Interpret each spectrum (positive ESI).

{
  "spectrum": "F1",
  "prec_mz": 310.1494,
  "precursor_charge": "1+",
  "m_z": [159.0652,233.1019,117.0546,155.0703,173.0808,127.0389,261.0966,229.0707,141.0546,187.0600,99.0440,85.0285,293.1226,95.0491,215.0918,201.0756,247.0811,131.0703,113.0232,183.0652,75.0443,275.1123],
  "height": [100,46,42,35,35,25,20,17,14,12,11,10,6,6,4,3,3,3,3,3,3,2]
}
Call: C12H24NO8+; most likely C12H20O8 as [M+NH4]+. No structure assigned. tR 151 s.
Assigned peaks: m/z 85.0285 C4H5O2+; m/z 95.0491 C6H7O+; m/z 99.0440 C5H7O2+; m/z 117.0546 C5H9O3+; m/z 127.0389 C6H7O3+; m/z 141.0546 C7H9O3+; m/z 155.0703 C8H11O3+; m/z 159.0652 C7H11O4+; m/z 173.0808 C8H13O4+; m/z 215.0918 C10H15O5+ (C2H9NO3 lost); m/z 229.0707 C10H13O6+ (C2H11NO2 lost); m/z 233.1019 C10H17O6+ (C2H7NO2 lost); m/z 261.0966 C11H17O7+ (CH7NO lost); m/z 293.1226 C12H21O8+ (NH3 lost)
Chance of each structure for C12H20O8 [M+NH4]+: COC(=O)C1OC(C)(OC)C(C)(OC)OC1C(=O)OC: 26%; COC(=O)C1(OC)OC(C)C(C)OC1(OC)C(=O)OC: 4%; methyl 3-acetyloxy-4,5,6-trimethoxyoxane-2-carboxylate, COC(=O)C1OC(OC)C(OC)C(OC)C1OC(C)=O: 4%; methyl 4-acetyloxy-3,5,6-trimethoxyoxane-2-carboxylate, COC(=O)C1OC(OC)C(OC)C(OC(C)=O)C1OC: 3%; other: 63%

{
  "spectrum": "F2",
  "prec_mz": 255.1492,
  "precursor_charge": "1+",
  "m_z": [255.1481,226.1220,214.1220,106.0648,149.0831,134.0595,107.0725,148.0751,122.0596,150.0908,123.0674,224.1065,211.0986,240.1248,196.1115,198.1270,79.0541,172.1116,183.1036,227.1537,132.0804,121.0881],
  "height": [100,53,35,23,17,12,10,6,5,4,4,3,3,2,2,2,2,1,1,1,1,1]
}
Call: Ion formula C16H19N2O+; adduct and structure open. tR 153 s.
Assigned peaks: m/z 106.0648 C7H8N+; m/z 107.0725 C7H9N+•; m/z 122.0596 C7H8NO+; m/z 134.0595 C8H8NO+; m/z 148.0751 C9H10NO+; m/z 149.0831 C9H11NO+•; m/z 150.0908 C9H12NO+; m/z 214.1220 C14H16NO+ (C2H3N lost); m/z 224.1065 C15H14NO+ (CH5N lost); m/z 226.1220 C15H16NO+ (CH3N lost); m/z 255.1481 precursor

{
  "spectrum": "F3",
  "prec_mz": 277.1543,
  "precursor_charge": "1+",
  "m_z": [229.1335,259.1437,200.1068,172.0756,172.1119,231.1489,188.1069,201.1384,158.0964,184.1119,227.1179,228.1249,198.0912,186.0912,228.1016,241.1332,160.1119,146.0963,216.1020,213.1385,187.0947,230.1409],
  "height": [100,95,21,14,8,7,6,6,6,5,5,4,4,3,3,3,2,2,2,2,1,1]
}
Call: C15H21N2O3+; most likely C15H20N2O3 as [M+H]+. No structure assigned. tR 157 s.
Assigned peaks: m/z 158.0964 C11H12N+; m/z 172.0756 C11H10NO+; m/z 172.1119 C12H14N+; m/z 184.1119 C13H14N+ (C2H7NO3 lost); m/z 188.1069 C12H14NO+ (C3H7NO2 lost); m/z 200.1068 C13H14NO+ (C2H7NO2 lost); m/z 201.1384 C13H17N2+ (C2H4O3 lost); m/z 227.1179 C14H15N2O+ (CH6O2 lost); m/z 229.1335 C14H17N2O+ (CH4O2 lost); m/z 231.1489 C14H19N2O+ (CH2O2 lost); m/z 259.1437 C15H19N2O2+ (H2O lost)

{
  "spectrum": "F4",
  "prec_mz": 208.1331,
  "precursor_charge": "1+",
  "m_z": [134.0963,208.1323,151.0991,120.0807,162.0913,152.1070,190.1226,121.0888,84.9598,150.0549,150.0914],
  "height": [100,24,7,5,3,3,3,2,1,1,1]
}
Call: Ion formula C12H18NO2+; adduct and structure open. tR 136 s.
Assigned peaks: m/z 120.0807 C8H10N+ (C4H8O2 lost); m/z 134.0963 C9H12N+ (C3H6O2 lost); m/z 208.1323 precursor

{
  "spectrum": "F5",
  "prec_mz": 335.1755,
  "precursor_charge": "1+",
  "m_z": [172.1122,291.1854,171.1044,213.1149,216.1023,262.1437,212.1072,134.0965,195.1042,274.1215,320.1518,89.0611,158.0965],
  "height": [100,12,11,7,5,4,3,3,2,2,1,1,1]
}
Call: Ion formula C21H23N2O2+; adduct and structure open. tR 149 s.
Assigned peaks: m/z 171.1044 C12H13N+•; m/z 172.1122 C12H14N+; m/z 216.1023 C13H14NO2+; m/z 291.1854 C20H23N2+ (CO2 lost)

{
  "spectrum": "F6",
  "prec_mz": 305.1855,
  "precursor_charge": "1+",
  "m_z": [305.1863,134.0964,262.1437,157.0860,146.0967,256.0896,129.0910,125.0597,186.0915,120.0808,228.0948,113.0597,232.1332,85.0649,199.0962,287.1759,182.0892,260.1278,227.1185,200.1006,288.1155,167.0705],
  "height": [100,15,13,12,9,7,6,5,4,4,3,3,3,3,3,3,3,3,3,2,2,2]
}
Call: Ion formula C17H25N2O3+; adduct and structure open. Another ion of the same compound would help confirm this. tR 156 s.
Assigned peaks: m/z 85.0649 C5H9O+; m/z 113.0597 C6H9O2+; m/z 120.0808 C8H10N+; m/z 125.0597 C7H9O2+; m/z 129.0910 C7H13O2+; m/z 134.0964 C9H12N+; m/z 146.0967 C10H12N+; m/z 157.0860 C8H13O3+; m/z 167.0705 C9H11O3+; m/z 186.0915 C12H12NO+; m/z 227.1185 C14H15N2O+ (C3H10O2 lost); m/z 232.1332 C14H18NO2+ (C3H7NO lost); m/z 260.1278 C15H18NO3+ (C2H7N lost); m/z 262.1437 C15H20NO3+ (C2H5N lost); m/z 287.1759 C17H23N2O2+ (H2O lost); m/z 305.1863 precursor

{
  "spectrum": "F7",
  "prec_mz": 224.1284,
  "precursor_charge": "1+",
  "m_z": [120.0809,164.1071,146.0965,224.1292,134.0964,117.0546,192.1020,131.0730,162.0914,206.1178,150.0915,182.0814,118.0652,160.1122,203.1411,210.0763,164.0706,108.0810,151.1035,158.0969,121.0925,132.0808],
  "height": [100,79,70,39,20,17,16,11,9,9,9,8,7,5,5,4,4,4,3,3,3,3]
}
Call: Ion formula C12H18NO3+; adduct and structure open. tR 157 s.
Assigned peaks: m/z 117.0546 C5H9O3+; m/z 118.0652 C8H8N+; m/z 120.0809 C8H10N+; m/z 131.0730 C9H9N+•; m/z 134.0964 C9H12N+ (C3H6O3 lost); m/z 146.0965 C10H12N+ (C2H6O3 lost); m/z 150.0915 C9H12NO+ (C3H6O2 lost); m/z 160.1122 C11H14N+ (CH2O2 + H2O lost); m/z 162.0914 C10H12NO+ (C2H6O2 lost); m/z 164.0706 C9H10NO2+ (C3H8O lost); m/z 164.1071 C10H14NO+ (C2H4O2 lost); m/z 182.0814 C9H12NO3+ (C3H6 lost); m/z 192.1020 C11H14NO2+ (CH4O lost); m/z 206.1178 C12H16NO2+ (H2O lost); m/z 224.1292 precursor

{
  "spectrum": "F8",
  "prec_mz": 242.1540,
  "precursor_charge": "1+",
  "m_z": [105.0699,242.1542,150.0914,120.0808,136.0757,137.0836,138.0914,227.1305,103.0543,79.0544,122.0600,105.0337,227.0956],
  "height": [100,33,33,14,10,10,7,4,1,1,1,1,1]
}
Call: Ion formula C16H20NO+; adduct and structure open. tR 139 s.
Assigned peaks: m/z 105.0699 C8H9+; m/z 120.0808 C8H10N+; m/z 136.0757 C8H10NO+; m/z 137.0836 C8H11NO+•; m/z 138.0914 C8H12NO+; m/z 150.0914 C9H12NO+ (C7H8 lost); m/z 242.1542 precursor

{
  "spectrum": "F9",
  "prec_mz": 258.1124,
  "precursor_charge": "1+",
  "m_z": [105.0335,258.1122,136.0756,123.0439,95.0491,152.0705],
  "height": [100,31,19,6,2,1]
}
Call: C15H16NO3+; most likely C15H15NO3 as [M+H]+. No structure assigned. tR 153 s.
Assigned peaks: m/z 105.0335 C7H5O+; m/z 123.0439 C7H7O2+; m/z 136.0756 C8H10NO+; m/z 258.1122 precursor

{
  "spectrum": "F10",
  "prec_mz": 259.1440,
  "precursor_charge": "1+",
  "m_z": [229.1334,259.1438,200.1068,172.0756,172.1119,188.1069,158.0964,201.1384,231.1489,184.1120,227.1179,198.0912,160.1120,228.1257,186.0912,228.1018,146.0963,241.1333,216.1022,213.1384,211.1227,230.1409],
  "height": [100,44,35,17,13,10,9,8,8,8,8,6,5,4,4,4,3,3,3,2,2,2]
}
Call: Ion formula C15H19N2O2+; adduct and structure open. tR 157 s.
Assigned peaks: m/z 158.0964 C11H12N+; m/z 160.1120 C11H14N+ (C4H5NO2 lost); m/z 172.0756 C11H10NO+ (C4H9NO lost); m/z 172.1119 C12H14N+ (C3H5NO2 lost); m/z 184.1120 C13H14N+ (C2H5NO2 lost); m/z 186.0912 C12H12NO+ (C3H7NO lost); m/z 188.1069 C12H14NO+ (C3H5NO lost); m/z 198.0912 C13H12NO+ (C2H7NO lost); m/z 200.1068 C13H14NO+ (C2H5NO lost); m/z 201.1384 C13H17N2+ (C2H2O2 lost); m/z 227.1179 C14H15N2O+ (CH4O lost); m/z 229.1334 C14H17N2O+ (CH2O lost); m/z 231.1489 C14H19N2O+ (CO lost); m/z 259.1438 precursor

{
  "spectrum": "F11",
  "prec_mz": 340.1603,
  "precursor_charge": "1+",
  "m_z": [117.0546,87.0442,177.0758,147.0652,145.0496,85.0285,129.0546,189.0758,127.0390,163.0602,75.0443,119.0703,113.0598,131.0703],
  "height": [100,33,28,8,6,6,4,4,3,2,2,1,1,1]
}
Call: Precursor ion composition C13H26NO9+; no structure assigned. tR 156 s.
Assigned peaks: m/z 85.0285 C4H5O2+; m/z 87.0442 C4H7O2+; m/z 117.0546 C5H9O3+; m/z 129.0546 C6H9O3+; m/z 145.0496 C6H9O4+; m/z 147.0652 C6H11O4+; m/z 177.0758 C7H13O5+

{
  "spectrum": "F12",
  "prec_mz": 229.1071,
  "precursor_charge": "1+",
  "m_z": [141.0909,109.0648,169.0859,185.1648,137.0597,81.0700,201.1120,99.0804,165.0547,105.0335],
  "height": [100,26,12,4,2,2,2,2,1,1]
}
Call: C11H17O5+; most likely C11H16O5 as [M+H]+. No structure assigned. tR 143 s.
Assigned peaks: m/z 109.0648 C7H9O+; m/z 141.0909 C8H13O2+ (C3H4O3 lost); m/z 169.0859 C9H13O3+ (C2H4O2 lost)

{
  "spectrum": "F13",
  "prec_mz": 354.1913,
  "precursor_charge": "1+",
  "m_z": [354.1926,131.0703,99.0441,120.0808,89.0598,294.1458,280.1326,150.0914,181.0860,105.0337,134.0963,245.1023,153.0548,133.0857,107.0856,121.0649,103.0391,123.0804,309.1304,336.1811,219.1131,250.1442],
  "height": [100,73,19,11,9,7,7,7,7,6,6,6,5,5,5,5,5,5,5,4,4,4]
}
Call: C18H28NO6+; most likely C18H27NO6 as [M+H]+. No structure assigned. tR 141 s.
Assigned peaks: m/z 89.0598 C4H9O2+; m/z 99.0441 C5H7O2+; m/z 103.0391 C4H7O3+; m/z 105.0337 C7H5O+; m/z 107.0856 C8H11+; m/z 120.0808 C8H10N+; m/z 121.0649 C8H9O+; m/z 123.0804 C8H11O+; m/z 131.0703 C6H11O3+; m/z 133.0857 C6H13O3+; m/z 134.0963 C9H12N+; m/z 150.0914 C9H12NO+; m/z 153.0548 C8H9O3+; m/z 181.0860 C10H13O3+; m/z 245.1023 C11H17O6+; m/z 250.1442 C14H20NO3+; m/z 336.1811 C18H26NO5+ (H2O lost); m/z 354.1926 precursor

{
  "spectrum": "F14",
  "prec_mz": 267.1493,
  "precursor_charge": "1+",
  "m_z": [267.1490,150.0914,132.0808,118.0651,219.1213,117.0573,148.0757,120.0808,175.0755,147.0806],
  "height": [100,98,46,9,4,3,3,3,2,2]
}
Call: Ion formula C17H19N2O+; adduct and structure open. tR 159 s.
Assigned peaks: m/z 118.0651 C8H8N+; m/z 132.0808 C9H10N+; m/z 150.0914 C9H12NO+; m/z 267.1490 precursor

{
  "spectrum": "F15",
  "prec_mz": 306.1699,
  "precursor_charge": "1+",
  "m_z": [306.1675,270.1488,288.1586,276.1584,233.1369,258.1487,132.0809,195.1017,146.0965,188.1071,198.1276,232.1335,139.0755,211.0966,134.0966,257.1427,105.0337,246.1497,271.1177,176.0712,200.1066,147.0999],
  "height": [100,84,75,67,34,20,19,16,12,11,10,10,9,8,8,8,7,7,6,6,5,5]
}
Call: Unknown. tR 143 s.

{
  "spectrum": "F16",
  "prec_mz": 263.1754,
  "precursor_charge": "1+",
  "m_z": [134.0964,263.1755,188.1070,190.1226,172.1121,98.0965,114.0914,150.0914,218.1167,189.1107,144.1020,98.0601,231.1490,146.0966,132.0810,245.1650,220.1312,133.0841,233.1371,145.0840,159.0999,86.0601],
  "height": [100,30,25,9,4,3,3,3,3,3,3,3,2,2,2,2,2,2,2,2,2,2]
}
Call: Ion formula C15H23N2O2+; adduct and structure open. tR 135 s.
Assigned peaks: m/z 134.0964 C9H12N+; m/z 188.1070 C12H14NO+ (C3H9NO lost); m/z 190.1226 C12H16NO+ (C3H7NO lost); m/z 263.1755 precursor

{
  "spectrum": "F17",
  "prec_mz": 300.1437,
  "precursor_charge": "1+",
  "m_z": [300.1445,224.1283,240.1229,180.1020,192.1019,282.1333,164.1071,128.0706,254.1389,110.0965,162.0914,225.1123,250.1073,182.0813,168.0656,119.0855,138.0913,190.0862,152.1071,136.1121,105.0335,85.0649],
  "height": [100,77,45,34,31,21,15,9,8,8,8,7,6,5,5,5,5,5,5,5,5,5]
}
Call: C14H22NO6+; most likely C14H21NO6 as [M+H]+. No structure assigned. tR 146 s.
Assigned peaks: m/z 85.0649 C5H9O+; m/z 105.0335 C7H5O+; m/z 110.0965 C7H12N+; m/z 119.0855 C9H11+; m/z 128.0706 C6H10NO2+; m/z 136.1121 C9H14N+; m/z 138.0913 C8H12NO+; m/z 152.1071 C9H14NO+; m/z 162.0914 C10H12NO+; m/z 164.1071 C10H14NO+; m/z 168.0656 C8H10NO3+; m/z 180.1020 C10H14NO2+; m/z 182.0813 C9H12NO3+; m/z 190.0862 C11H12NO2+; m/z 192.1019 C11H14NO2+; m/z 224.1283 C12H18NO3+ (C2H4O3 lost); m/z 225.1123 C12H17O4+ (C2H5NO2 lost); m/z 240.1229 C12H18NO4+ (C2H4O2 lost); m/z 250.1073 C13H16NO4+ (CH6O2 lost); m/z 254.1389 C13H20NO4+ (CH2O2 lost); m/z 282.1333 C14H20NO5+ (H2O lost); m/z 300.1445 precursor

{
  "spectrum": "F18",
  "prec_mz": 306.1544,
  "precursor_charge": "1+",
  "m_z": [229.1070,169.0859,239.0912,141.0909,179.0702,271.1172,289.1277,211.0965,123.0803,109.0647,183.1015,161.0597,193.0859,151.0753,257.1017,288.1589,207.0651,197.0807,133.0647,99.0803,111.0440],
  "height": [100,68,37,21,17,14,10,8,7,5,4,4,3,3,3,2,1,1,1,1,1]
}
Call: C13H24NO7+; most likely C13H20O7 as [M+NH4]+. No structure assigned. tR 160 s.
Assigned peaks: m/z 109.0647 C7H9O+; m/z 123.0803 C8H11O+; m/z 141.0909 C8H13O2+; m/z 169.0859 C9H13O3+; m/z 179.0702 C10H11O3+; m/z 183.1015 C10H15O3+; m/z 211.0965 C11H15O4+ (C2H9NO3 lost); m/z 229.1070 C11H17O5+ (C2H7NO2 lost); m/z 239.0912 C12H15O5+ (CH9NO2 lost); m/z 271.1172 C13H19O6+ (H2O + NH3 lost); m/z 289.1277 C13H21O7+ (NH3 lost)

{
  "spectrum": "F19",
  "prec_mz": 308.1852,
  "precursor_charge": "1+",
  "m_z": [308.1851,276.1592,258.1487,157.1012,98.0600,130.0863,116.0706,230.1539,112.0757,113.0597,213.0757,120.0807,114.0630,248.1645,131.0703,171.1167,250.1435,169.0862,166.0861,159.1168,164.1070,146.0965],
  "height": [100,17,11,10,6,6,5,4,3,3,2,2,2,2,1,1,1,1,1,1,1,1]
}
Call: Ion formula C17H26NO4+; adduct and structure open. tR 155 s.
Assigned peaks: m/z 98.0600 C5H8NO+; m/z 112.0757 C6H10NO+; m/z 113.0597 C6H9O2+; m/z 116.0706 C5H10NO2+; m/z 120.0807 C8H10N+; m/z 130.0863 C6H12NO2+; m/z 131.0703 C6H11O3+; m/z 146.0965 C10H12N+; m/z 157.1012 C12H13+; m/z 159.1168 C12H15+; m/z 164.1070 C10H14NO+; m/z 166.0861 C9H12NO2+; m/z 169.0862 C9H13O3+; m/z 171.1167 C13H15+; m/z 230.1539 C15H20NO+ (C2H6O3 lost); m/z 248.1645 C15H22NO2+ (C2H4O2 lost); m/z 250.1435 C14H20NO3+ (C3H6O lost); m/z 258.1487 C16H20NO2+ (CH6O2 lost); m/z 276.1592 C16H22NO3+ (CH4O lost); m/z 308.1851 precursor

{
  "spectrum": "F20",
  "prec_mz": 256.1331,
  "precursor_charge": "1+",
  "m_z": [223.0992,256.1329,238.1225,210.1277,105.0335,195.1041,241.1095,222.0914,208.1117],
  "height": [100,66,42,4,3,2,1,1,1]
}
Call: C16H18NO2+; most likely C16H17NO2 as [M+H]+. No structure assigned. tR 145 s.
Assigned peaks: m/z 210.1277 C15H16N+ (CH2O2 lost); m/z 223.0992 C15H13NO+•; m/z 238.1225 C16H16NO+ (H2O lost); m/z 256.1329 precursor
Chance of each structure for C16H17NO2 [M+H]+: 2-(N,3,5-trimethylanilino)benzoic acid, Cc1cc(C)cc(N(C)c2ccccc2C(=O)O)c1: 14%; other: 86%

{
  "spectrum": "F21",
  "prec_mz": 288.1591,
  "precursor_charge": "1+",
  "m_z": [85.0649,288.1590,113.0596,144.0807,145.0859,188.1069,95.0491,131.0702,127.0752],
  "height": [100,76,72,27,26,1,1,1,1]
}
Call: Ion formula C17H22NO3+; adduct and structure open. Likely class: Indoles and derivatives. tR 157 s.
Assigned peaks: m/z 85.0649 C5H9O+; m/z 113.0596 C6H9O2+; m/z 144.0807 C10H10N+; m/z 145.0859 C7H13O3+; m/z 288.1590 precursor

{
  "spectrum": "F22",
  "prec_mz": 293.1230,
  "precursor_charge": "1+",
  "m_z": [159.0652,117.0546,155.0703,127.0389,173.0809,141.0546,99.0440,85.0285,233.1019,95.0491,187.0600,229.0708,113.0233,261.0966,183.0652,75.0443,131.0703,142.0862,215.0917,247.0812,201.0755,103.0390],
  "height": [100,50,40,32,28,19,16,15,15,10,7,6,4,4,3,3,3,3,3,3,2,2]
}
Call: C12H21O8+; most likely C12H20O8 as [M+H]+. No structure assigned. tR 151 s.
Assigned peaks: m/z 85.0285 C4H5O2+; m/z 95.0491 C6H7O+; m/z 99.0440 C5H7O2+; m/z 117.0546 C5H9O3+; m/z 127.0389 C6H7O3+; m/z 141.0546 C7H9O3+; m/z 155.0703 C8H11O3+; m/z 159.0652 C7H11O4+; m/z 173.0809 C8H13O4+; m/z 187.0600 C8H11O5+; m/z 229.0708 C10H13O6+ (C2H8O2 lost); m/z 233.1019 C10H17O6+ (C2H4O2 lost)
Chance of each structure for C12H20O8 [M+H]+: COC(=O)C1OC(C)(OC)C(C)(OC)OC1C(=O)OC: 19%; other: 81%

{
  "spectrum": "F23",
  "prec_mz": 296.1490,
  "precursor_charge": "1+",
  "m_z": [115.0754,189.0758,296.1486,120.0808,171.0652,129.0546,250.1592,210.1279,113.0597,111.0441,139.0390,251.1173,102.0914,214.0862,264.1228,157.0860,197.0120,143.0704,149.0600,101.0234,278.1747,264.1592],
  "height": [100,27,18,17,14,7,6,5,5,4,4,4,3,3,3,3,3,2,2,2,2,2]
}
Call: Ion formula C15H22NO5+; adduct and structure open. tR 149 s.
Assigned peaks: m/z 111.0441 C6H7O2+; m/z 113.0597 C6H9O2+; m/z 115.0754 C6H11O2+; m/z 120.0808 C8H10N+; m/z 129.0546 C6H9O3+; m/z 171.0652 C8H11O4+; m/z 189.0758 C8H13O5+; m/z 296.1486 precursor

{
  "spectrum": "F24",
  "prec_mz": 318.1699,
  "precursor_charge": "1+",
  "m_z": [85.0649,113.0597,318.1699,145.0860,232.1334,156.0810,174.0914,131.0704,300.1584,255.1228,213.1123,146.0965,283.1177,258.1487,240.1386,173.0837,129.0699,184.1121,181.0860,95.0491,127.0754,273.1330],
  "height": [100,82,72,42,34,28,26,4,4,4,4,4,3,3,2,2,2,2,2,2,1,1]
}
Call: Ion formula C18H24NO4+; adduct and structure open. tR 155 s.
Assigned peaks: m/z 85.0649 C5H9O+; m/z 113.0597 C6H9O2+; m/z 131.0704 C6H11O3+; m/z 145.0860 C7H13O3+; m/z 156.0810 C11H10N+; m/z 174.0914 C11H12NO+; m/z 232.1334 C14H18NO2+ (C4H6O2 lost); m/z 300.1584 C18H22NO3+ (H2O lost); m/z 318.1699 precursor

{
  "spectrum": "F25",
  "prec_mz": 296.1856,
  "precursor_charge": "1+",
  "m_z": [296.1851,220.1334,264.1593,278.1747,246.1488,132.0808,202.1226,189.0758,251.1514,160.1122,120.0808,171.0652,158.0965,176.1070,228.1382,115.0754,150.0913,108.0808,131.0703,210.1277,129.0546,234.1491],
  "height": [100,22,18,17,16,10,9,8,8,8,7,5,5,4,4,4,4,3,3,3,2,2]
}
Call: Ion formula C16H26NO4+; adduct and structure open. tR 147 s.
Assigned peaks: m/z 108.0808 C7H10N+; m/z 115.0754 C6H11O2+; m/z 120.0808 C8H10N+; m/z 129.0546 C6H9O3+; m/z 131.0703 C6H11O3+; m/z 132.0808 C9H10N+; m/z 150.0913 C9H12NO+; m/z 158.0965 C11H12N+; m/z 160.1122 C11H14N+; m/z 171.0652 C8H11O4+; m/z 176.1070 C11H14NO+; m/z 202.1226 C13H16NO+ (C3H10O3 lost); m/z 210.1277 C15H16N+ (CH10O4 lost); m/z 220.1334 C13H18NO2+ (C3H8O2 lost); m/z 228.1382 C15H18NO+ (CH8O3 lost); m/z 234.1491 C14H20NO2+ (C2H6O2 lost); m/z 246.1488 C15H20NO2+ (CH6O2 lost); m/z 251.1514 C14H21NO3+•; m/z 264.1593 C15H22NO3+ (CH4O lost); m/z 278.1747 C16H24NO3+ (H2O lost); m/z 296.1851 precursor

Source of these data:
Organism: Homo sapiens
Mass spectrometer: Q Exactive
Material: tooth powder
Clinical group: no disease reported
Extract: methanol-water (1:1)
Method: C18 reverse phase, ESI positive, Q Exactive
Dataset: phase2 1000 teeth
